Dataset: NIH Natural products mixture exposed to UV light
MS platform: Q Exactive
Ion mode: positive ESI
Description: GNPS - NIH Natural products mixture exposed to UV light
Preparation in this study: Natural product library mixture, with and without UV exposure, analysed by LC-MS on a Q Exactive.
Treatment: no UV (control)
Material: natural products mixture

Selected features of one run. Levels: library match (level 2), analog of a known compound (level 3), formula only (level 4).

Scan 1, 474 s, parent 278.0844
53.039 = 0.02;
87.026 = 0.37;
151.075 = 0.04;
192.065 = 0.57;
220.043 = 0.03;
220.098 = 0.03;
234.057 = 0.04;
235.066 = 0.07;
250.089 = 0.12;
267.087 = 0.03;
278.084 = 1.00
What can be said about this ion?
Likely formula C14H15NO3S ([M+H]+, ion C14H16NO3S+).
Peaks:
278.084: precursor
250.089: C13H16NO2S+ (loss of CO)
235.066: C12H13NO2S+•
234.057: C12H12NO2S+ (loss of C2H4O)
220.043: C11H10NO2S+ (loss of C3H6O)
192.065: C10H10NO3+ (loss of C4H6S)
151.075: C9H11O2+
87.026: C4H7S+
Possible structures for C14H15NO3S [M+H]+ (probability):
COc1ccc2c(c1OC)C(=O)N1C(C)=C(C)SC21 (in silico), p=21%
none of these, p=79%

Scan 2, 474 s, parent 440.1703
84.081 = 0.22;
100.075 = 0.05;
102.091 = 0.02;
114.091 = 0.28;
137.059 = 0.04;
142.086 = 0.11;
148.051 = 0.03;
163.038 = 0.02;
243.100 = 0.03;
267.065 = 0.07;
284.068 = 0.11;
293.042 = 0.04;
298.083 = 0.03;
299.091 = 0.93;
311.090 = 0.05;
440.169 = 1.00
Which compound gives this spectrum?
C24H25NO7, [M+H]+: COc1ccc(C=C2Oc3cc(OCC(=O)N4CCCC4CO)ccc3C2=O)c(OC)c1 or an isomer (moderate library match).
Peaks:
440.169: precursor
299.091: C17H15O5+
284.068: C16H12O5+•
267.065: C16H11O4+
243.100: C15H15O3+
163.038: C9H7O3+
142.086: C7H12NO2+
137.059: C8H9O2+
114.091: C6H12NO+
100.075: C5H10NO+

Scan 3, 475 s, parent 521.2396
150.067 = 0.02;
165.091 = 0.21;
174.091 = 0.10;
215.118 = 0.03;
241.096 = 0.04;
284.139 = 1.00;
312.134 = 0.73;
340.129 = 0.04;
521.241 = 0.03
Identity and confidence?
[M+H]+ of C28H32N4O6; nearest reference COc1ccc2[nH]c3c(c2c1)CCN1C(=O)N(C(C)C(=O)NCCc2ccc(OC)c(OC)c2)C(=O)C31C, or a close isomer.
Peaks:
521.241: precursor
312.134: C17H18N3O3+
284.139: C16H18N3O2+
241.096: C14H13N2O2+
215.118: C13H15N2O+
174.091: C11H12NO+
165.091: C10H13O2+

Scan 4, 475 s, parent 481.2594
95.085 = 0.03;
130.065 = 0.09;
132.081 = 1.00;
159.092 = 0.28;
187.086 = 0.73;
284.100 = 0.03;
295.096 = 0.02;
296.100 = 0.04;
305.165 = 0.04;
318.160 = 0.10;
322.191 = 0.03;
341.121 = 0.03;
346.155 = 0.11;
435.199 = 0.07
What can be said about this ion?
[M+H]+ of C30H32N4O2; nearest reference CC(C)c1ccc(NC(=O)C(Cc2c[nH]c3ccccc23)NC(=O)C2Cc3ccccc3CN2)cc1, or a close isomer.
Peaks:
346.155: C21H20N3O2+
322.191: C20H24N3O+
318.160: C20H20N3O+
305.165: C20H21N2O+
187.086: C11H11N2O+
159.092: C10H11N2+
132.081: C9H10N+
130.065: C9H8N+

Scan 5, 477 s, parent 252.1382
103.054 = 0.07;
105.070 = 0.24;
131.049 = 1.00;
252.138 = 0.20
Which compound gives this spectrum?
The ion is C17H18NO+.
Peaks:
252.138: precursor
131.049: C9H7O+
105.070: C8H9+
103.054: C8H7+

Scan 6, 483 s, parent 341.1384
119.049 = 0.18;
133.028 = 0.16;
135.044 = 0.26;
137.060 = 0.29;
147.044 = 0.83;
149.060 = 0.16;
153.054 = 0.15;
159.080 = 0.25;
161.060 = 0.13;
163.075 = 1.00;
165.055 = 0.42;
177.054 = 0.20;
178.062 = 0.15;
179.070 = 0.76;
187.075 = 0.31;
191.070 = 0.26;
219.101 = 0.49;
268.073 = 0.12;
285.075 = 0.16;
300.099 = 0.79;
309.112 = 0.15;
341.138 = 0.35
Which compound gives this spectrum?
The ion is C20H21O5+.
Peaks:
341.138: precursor
309.112: C19H17O4+ (loss of CH4O)
300.099: C17H16O5+•
285.075: C16H13O5+ (loss of C4H8)
268.073: C16H12O4+•
219.101: C13H15O3+
191.070: C11H11O3+
187.075: C12H11O2+
179.070: C10H11O3+
178.062: C10H10O3+•
177.054: C10H9O3+
165.055: C9H9O3+
163.075: C10H11O2+
161.060: C10H9O2+
159.080: C11H11O+
153.054: C8H9O3+
149.060: C9H9O2+
147.044: C9H7O2+
137.060: C8H9O2+
135.044: C8H7O2+
133.028: C8H5O2+
119.049: C8H7O+

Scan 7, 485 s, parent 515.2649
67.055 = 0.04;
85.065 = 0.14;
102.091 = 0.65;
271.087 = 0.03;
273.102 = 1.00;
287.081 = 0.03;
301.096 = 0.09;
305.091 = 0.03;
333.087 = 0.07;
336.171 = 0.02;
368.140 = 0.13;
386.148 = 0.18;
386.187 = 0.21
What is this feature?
CCC(C)C(NC(=O)C1Cc2c([nH]c3ccccc23)C2c3ccccc3C(=O)N12)C(=O)NCC1CCCO1 or a close isomer (C30H34N4O4, [M+H]+). Likely class: Carboxylic acids and derivatives.
Peaks:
386.187: C26H26O3+•
368.140: C25H20O3+•
333.087: C19H13N2O4+
301.096: C19H13N2O2+
273.102: C18H13N2O+
102.091: C5H12NO+
85.065: C5H9O+
Possible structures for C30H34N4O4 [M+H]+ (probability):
CCC(C)C(NC(=O)C1Cc2c([nH]c3ccccc23)C2c3ccccc3C(=O)N12)C(=O)NCC1CCCO1, p=28%
CC(C)CC(NC(=O)C1Cc2c([nH]c3ccccc23)C2c3ccccc3C(=O)N12)C(=O)NCC1CCCO1, p=6%
none of these, p=66%

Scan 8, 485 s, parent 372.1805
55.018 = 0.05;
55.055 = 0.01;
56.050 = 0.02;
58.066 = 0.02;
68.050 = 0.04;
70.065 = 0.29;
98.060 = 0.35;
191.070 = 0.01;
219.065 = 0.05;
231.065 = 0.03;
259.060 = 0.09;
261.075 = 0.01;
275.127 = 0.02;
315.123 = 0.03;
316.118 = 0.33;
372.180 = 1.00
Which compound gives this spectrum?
Cc1c(C)c2c(OCC(=O)NC3CC3)cc3c(c2oc1=O)CCC(C)(C)O3 or a close isomer (C21H25NO5, [M+H]+). Likely class: Coumarins and derivatives.
Peaks:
372.180: precursor
316.118: C17H18NO5+ (loss of C4H8)
315.123: C18H19O5+ (loss of C3H7N)
259.060: C14H11O5+
231.065: C13H11O4+
219.065: C12H11O4+
98.060: C5H8NO+
70.065: C4H8N+
68.050: C4H6N+
58.066: C3H8N+
56.050: C3H6N+
55.018: C3H3O+
Possible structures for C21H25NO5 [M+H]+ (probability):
Cc1c(C)c2c(OCC(=O)NC3CC3)cc3c(c2oc1=O)CCC(C)(C)O3, p=30%
CCc1cc(=O)oc2c3c(cc(OCC(=O)NC4CC4)c12)OC(C)(C)CC3, p=8%
none of these, p=62%

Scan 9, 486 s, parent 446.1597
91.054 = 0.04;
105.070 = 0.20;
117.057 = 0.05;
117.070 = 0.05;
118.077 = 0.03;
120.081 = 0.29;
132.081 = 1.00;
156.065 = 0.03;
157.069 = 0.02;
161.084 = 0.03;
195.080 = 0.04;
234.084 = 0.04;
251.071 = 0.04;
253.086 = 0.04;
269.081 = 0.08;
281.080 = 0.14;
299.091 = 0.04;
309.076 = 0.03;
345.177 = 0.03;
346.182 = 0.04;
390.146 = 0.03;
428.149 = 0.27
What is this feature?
The ion is C26H24NO6+.
Peaks:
428.149: C26H22NO5+ (loss of H2O)
281.080: C17H13O4+
269.081: C16H13O4+
253.086: C16H13O3+
195.080: C14H11O+
132.081: C9H10N+
120.081: C8H10N+
117.070: C9H9+
105.070: C8H9+

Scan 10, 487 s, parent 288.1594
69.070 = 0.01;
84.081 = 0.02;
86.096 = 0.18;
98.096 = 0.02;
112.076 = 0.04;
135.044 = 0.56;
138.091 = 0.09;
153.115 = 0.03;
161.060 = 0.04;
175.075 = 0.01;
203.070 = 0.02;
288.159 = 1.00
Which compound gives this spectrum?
[M+H]+ of Piperanine (C17H21NO3); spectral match. O=C(C=CCCc1ccc2c(c1)OCO2)N1CCCCC1.
Peaks:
288.159: precursor
203.070: C12H11O3+ from *C(=O)C=CCCc1ccc2c(c1)OCO2
175.075: C11H11O2+ from *C=CCCc1ccc2c(c1)OCO2
161.060: C10H9O2+
138.091: C8H12NO+ from *C=CC(=O)N1CCCCC1
135.044: C8H7O2+ methylenedioxybenzyl or methoxybenzoyl
112.076: C6H10NO+ from *C(=O)N1CCCCC1
98.096: C6H12N+
86.096: C5H12N+ from *N1CCCCC1
84.081: C5H10N+ tetrahydropyridinium (piperidine type)
69.070: C5H9+

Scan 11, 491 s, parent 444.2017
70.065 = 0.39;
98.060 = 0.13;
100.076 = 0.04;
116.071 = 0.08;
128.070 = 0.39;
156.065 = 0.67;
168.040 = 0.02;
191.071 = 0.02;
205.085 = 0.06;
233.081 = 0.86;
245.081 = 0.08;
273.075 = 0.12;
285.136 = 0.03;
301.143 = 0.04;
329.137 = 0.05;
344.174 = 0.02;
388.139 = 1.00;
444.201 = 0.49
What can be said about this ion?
Level 3: C24H29NO7 | [M+H]+ | CCCc1cc(=O)oc2c3c(cc(OCC(=O)N4CCCC4C(=O)O)c12)OC(C)(C)CC3 or isomer. Belongs to Coumarins and derivatives.
Peaks:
444.201: precursor
388.139: C20H22NO7+ (loss of C4H8)
329.137: C19H21O5+
301.143: C18H21O4+
273.075: C15H13O5+
245.081: C14H13O4+
233.081: C13H13O4+
205.085: C12H13O3+
191.071: C11H11O3+
156.065: C7H10NO3+
128.070: C6H10NO2+
116.071: C5H10NO2+
100.076: C5H10NO+
98.060: C5H8NO+

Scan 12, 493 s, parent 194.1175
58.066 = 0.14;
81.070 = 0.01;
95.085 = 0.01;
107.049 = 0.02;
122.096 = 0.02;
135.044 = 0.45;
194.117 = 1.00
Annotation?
The ion is C11H16NO2+.
Peaks:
194.117: precursor
135.044: C8H7O2+ (loss of C3H9N)
122.096: C8H12N+ (loss of C3H4O2)
107.049: C7H7O+ (loss of C4H9NO)
58.066: C3H8N+

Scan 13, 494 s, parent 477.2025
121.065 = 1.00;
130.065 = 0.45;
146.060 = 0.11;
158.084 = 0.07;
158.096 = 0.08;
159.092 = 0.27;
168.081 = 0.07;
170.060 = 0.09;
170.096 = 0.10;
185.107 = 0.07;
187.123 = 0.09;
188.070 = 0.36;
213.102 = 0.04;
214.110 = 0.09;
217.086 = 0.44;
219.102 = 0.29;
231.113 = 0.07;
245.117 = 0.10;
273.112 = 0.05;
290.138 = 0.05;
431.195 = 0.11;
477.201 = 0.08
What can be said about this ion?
Level 3: C27H28N2O6 | [M+H]+ | C(C)Cc1cc(=O)oc2cc(C)cc(OC(C)C(=O)NC(Cc3c[nH]c4ccccc34)C(=O)O)c12 or isomer. Class: Organic acids and derivatives / Carboxylic acids and derivatives.
Peaks:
477.201: precursor
245.117: C15H17O3+
219.102: C13H15O3+
217.086: C13H13O3+
213.102: C13H13N2O+
188.070: C11H10NO2+
187.123: C12H15N2+
185.107: C12H13N2+
170.096: C12H12N+
170.060: C11H8NO+
168.081: C12H10N+
159.092: C10H11N2+
158.096: C11H12N+
146.060: C9H8NO+
130.065: C9H8N+
121.065: C8H9O+

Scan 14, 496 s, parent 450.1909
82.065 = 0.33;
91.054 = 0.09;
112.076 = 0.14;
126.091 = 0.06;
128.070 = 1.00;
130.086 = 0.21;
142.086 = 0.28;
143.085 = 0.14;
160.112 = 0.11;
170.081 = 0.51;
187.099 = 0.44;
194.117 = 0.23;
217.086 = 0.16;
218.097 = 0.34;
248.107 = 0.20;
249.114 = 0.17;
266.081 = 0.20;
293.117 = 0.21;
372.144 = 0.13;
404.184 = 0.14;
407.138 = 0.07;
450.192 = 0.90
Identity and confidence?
Likely formula C26H27NO6 ([M+H]+, ion C26H28NO6+).
Peaks:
450.192: precursor
404.184: C25H26NO4+ (loss of CH2O2)
372.144: C20H22NO6+ (loss of C6H6)
293.117: C19H17O3+
266.081: C16H12NO3+
249.114: C17H15NO+•
248.107: C17H14NO+
218.097: C16H12N+
217.086: C13H13O3+
194.117: C11H16NO2+
187.099: C12H13NO+•
170.081: C8H12NO3+
160.112: C11H14N+
143.085: C11H11+
142.086: C7H12NO2+
130.086: C6H12NO2+
128.070: C6H10NO2+
126.091: C7H12NO+
112.076: C6H10NO+
91.054: C7H7+
82.065: C5H8N+
Possible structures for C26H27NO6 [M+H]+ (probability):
Cc1c(Cc2ccccc2)c(=O)oc2c(C)c(OCC(=O)N3CCC(C(=O)O)CC3)ccc12, p=10%
none of these, p=90%

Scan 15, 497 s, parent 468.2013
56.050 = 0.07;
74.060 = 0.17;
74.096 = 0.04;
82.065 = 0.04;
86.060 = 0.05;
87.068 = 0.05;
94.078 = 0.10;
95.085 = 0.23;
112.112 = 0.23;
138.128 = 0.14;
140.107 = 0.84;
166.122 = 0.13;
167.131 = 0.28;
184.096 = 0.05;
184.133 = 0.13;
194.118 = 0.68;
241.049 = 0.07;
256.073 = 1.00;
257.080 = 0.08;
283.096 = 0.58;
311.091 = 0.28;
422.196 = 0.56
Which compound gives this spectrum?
COc1ccc2c(c1)c(=O)oc1c(C)c(OC(C)C(=O)NCC3CCC(C(=O)O)CC3)ccc12; C26H29NO7, [M+H]+. No standard was run. Likely class: Coumarins and derivatives.
Peaks:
422.196: C25H28NO5+ (loss of CH2O2)
311.091: C18H15O5+ from *C(=O)C(C)Oc1ccc2c(oc(=O)c3cc(OC)ccc32)c1C
283.096: C17H15O4+ from *C(C)Oc1ccc2c(oc(=O)c3cc(OC)ccc32)c1C
257.080: C15H13O4+ from *Oc1ccc2c(oc(=O)c3cc(OC)ccc32)c1C
256.073: C15H12O4+•
241.049: C14H9O4+
194.118: C11H16NO2+
184.133: C10H18NO2+
184.096: C9H14NO3+ from *C(=O)NCC1CCC(C(=O)O)CC1
166.122: C10H16NO+
140.107: C8H14NO+
138.128: C9H16N+
112.112: C7H14N+
95.085: C7H11+
86.060: C4H8NO+
82.065: C5H8N+
74.096: C4H12N+
74.060: C3H8NO+
56.050: C3H6N+
Possible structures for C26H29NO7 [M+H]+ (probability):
COc1ccc2c(c1)c(=O)oc1c(C)c(OC(C)C(=O)NCC3CCC(C(=O)O)CC3)ccc12, p=95%
none of these, p=5%

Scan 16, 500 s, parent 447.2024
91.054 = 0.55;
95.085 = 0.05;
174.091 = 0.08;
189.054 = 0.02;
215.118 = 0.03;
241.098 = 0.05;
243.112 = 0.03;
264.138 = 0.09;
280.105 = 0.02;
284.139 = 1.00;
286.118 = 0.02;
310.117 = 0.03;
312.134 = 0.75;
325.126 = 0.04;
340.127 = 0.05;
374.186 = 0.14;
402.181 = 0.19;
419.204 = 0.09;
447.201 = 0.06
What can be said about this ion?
COc1ccc2[nH]c3c(c2c1)CCN1C(=O)N(C(C)C(=O)NCc2ccccc2)C(=O)C31C or a close isomer (C25H26N4O4, [M+H]+).
Peaks:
447.201: precursor
402.181: C24H24N3O3+ (loss of CH3NO)
374.186: C23H24N3O2+ (loss of C2H3NO2)
312.134: C17H18N3O3+
284.139: C16H18N3O2+
264.138: C18H18NO+
241.098: C14H13N2O2+
174.091: C11H12NO+
95.085: C7H11+
91.054: C7H7+
Possible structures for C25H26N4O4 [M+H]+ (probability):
COc1ccc2[nH]c3c(c2c1)CCN1C(=O)N(C(C)C(=O)NCc2ccccc2)C(=O)C31C, p=94%
none of these, p=6%

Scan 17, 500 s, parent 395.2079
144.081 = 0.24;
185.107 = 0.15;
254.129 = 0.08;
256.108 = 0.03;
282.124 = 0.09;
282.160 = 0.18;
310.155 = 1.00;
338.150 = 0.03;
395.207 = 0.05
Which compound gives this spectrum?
Level 3: C22H26N4O3 | [M+H]+ | CC(C)C(C(=O)NC1CC1)N1C(=O)N2CCc3c([nH]c4ccccc34)C2(C)C1=O or isomer. Compound class: Organic acids and derivatives / Carboxylic acids and derivatives.
Peaks:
395.207: precursor
310.155: C18H20N3O2+ (loss of C4H7NO)
282.160: C17H20N3O+
256.108: C14H14N3O2+
185.107: C12H13N2+
144.081: C10H10N+

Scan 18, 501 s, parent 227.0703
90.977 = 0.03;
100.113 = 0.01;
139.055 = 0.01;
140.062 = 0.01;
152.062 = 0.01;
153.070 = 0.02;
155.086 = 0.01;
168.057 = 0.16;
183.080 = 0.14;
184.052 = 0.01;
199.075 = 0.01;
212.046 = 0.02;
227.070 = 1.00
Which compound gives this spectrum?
The ion is C14H11O3+.
Peaks:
227.070: precursor
212.046: C13H8O3+•
199.075: C13H11O2+ (loss of CO)
183.080: C13H11O+ (loss of CO2)
168.057: C12H8O+•
155.086: C12H11+ (loss of C2O3)
153.070: C12H9+ (loss of C2H2O3)

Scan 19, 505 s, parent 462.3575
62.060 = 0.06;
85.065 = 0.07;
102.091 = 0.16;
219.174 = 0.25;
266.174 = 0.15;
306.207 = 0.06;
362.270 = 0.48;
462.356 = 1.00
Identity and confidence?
Likely formula C28H47NO4 ([M+H]+, ion C28H48NO4+).
Peaks:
462.356: precursor
362.270: C22H36NO3+
306.207: C18H28NO3+
266.174: C15H24NO3+
219.174: C15H23O+
102.091: C5H12NO+
85.065: C5H9O+
62.060: C2H8NO+
Possible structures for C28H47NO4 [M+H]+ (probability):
CC(C)(C)c1cc(CCC(=O)OCCN2C(C)(C)CC(O)CC2(C)C)cc(C(C)(C)C)c1O (in silico), p=21%
CC(C)(C)c1cc(CCC(=O)OC2CC(C)(C)N(CCO)C(C)(C)C2)cc(C(C)(C)C)c1O, p=4%
CCCCc1cc(CCC(=O)OCCN2C(C)(C)CC(O)CC2(C)C)cc(CCCC)c1O, p=4%
none of these, p=71%

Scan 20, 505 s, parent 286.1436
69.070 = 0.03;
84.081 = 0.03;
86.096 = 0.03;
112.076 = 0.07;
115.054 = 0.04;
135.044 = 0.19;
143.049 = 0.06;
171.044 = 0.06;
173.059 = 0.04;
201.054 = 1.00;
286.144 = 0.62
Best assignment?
Putatively Piperine (C17H19NO3, [M+H]+): O=C(C=CC=Cc1ccc2c(c1)OCO2)N1CCCCC1. Class: Alkaloids and derivatives.
Peaks:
286.144: precursor
201.054: C12H9O3+ from *C(=O)C=CC=Cc1ccc2c(c1)OCO2
173.059: C11H9O2+ from *C=CC=Cc1ccc2c(c1)OCO2
171.044: C11H7O2+
143.049: C10H7O+
135.044: C8H7O2+
115.054: C9H7+
112.076: C6H10NO+ from *C(=O)N1CCCCC1
86.096: C5H12N+ from *N1CCCCC1
84.081: C5H10N+ tetrahydropyridinium (piperidine type)
69.070: C5H9+

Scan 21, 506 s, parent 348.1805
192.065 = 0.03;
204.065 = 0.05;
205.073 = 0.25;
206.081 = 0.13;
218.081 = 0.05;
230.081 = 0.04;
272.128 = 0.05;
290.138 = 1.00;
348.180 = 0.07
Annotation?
C19H25NO5, [M+H]+: COc1cc(=O)n(C)c2c(OCC3OC(C)(C)OC3(C)C)cccc12 or an isomer (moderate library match). Compound class: Quinolines and derivatives.
Peaks:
348.180: precursor
290.138: C16H20NO4+ (loss of C3H6O)
272.128: C16H18NO3+ (loss of C3H8O2)
230.081: C13H12NO3+
218.081: C12H12NO3+
206.081: C11H12NO3+
205.073: C11H11NO3+•
204.065: C11H10NO3+
192.065: C10H10NO3+

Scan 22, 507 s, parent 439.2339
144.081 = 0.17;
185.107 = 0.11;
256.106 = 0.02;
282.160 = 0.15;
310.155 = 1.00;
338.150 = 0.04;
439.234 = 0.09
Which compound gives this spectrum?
Level 3: C24H30N4O4 | [M+H]+ | C1(=O)N(C(C(=O)NCC2CCCO2)C(C)C)C(=O)N2CCc3c([nH]c4ccccc34)C12C or isomer.
Peaks:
439.234: precursor
310.155: C18H20N3O2+
282.160: C17H20N3O+
185.107: C12H13N2+
144.081: C10H10N+

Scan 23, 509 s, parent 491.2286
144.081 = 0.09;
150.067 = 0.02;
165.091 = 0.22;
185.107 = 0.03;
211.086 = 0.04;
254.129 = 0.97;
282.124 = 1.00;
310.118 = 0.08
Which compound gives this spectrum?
Level 3: C27H30N4O5 | [M+H]+ | O=C1N(C(C)C(=O)NCCc2ccc(OC)c(OC)c2)C(=O)C2(C)c3[nH]c4ccccc4c3CCN12 or isomer.
Peaks:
282.124: C16H16N3O2+
254.129: C15H16N3O+
211.086: C13H11N2O+
185.107: C12H13N2+
165.091: C10H13O2+
144.081: C10H10N+

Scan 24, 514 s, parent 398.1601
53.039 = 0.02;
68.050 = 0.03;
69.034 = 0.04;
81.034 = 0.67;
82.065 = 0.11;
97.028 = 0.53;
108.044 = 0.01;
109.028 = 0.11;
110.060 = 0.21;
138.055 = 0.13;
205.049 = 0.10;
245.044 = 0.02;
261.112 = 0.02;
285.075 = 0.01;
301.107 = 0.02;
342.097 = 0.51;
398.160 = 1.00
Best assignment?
Cc1cc(=O)oc2c3c(cc(OCC(=O)NCc4ccco4)c12)OC(C)(C)CC3; C22H23NO6, [M+H]+. No standard was run. Likely class: Coumarins and derivatives.
Peaks:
398.160: precursor
342.097: C18H16NO6+ (loss of C4H8)
205.049: C11H9O4+
138.055: C7H8NO2+ from *CC(=O)NCc1ccco1
110.060: C6H8NO+
109.028: C6H5O2+
97.028: C5H5O2+
82.065: C5H8N+
81.034: C5H5O+ from *Cc1ccco1
69.034: C4H5O+ from *c1ccco1
68.050: C4H6N+
Possible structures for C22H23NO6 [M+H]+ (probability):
Cc1cc(=O)oc2c3c(cc(OCC(=O)NCc4ccco4)c12)OC(C)(C)CC3, p=92%
none of these, p=8%

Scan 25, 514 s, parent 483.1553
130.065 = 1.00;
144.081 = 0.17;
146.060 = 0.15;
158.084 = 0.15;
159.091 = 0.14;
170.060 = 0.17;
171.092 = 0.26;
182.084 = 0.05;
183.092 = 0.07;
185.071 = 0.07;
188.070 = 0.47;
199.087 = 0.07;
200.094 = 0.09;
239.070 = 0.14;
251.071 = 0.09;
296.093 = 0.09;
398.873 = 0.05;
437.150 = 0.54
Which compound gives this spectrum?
Level 2: C28H22N2O6 | [M+H]+ | O=C(COc1ccc2c(-c3ccccc3)cc(=O)oc2c1)NC(Cc1c[nH]c2ccccc12)C(=O)O.
Peaks:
437.150: C27H21N2O4+ (loss of CH2O2)
251.071: C16H11O3+ from *COc1ccc2c(-c3ccccc3)cc(=O)oc2c1
239.070: C15H11O3+ from *Oc1ccc2c(-c3ccccc3)cc(=O)oc2c1
199.087: C12H11N2O+
188.070: C11H10NO2+ from *C(Cc1c[nH]c2ccccc12)C(=O)O
185.071: C11H9N2O+
183.092: C12H11N2+
171.092: C11H11N2+
170.060: C11H8NO+
159.091: C10H11N2+ tryptophan immonium
158.084: C10H10N2+•
146.060: C9H8NO+
144.081: C10H10N+
130.065: C9H8N+ indolylmethyl (quinolinium)
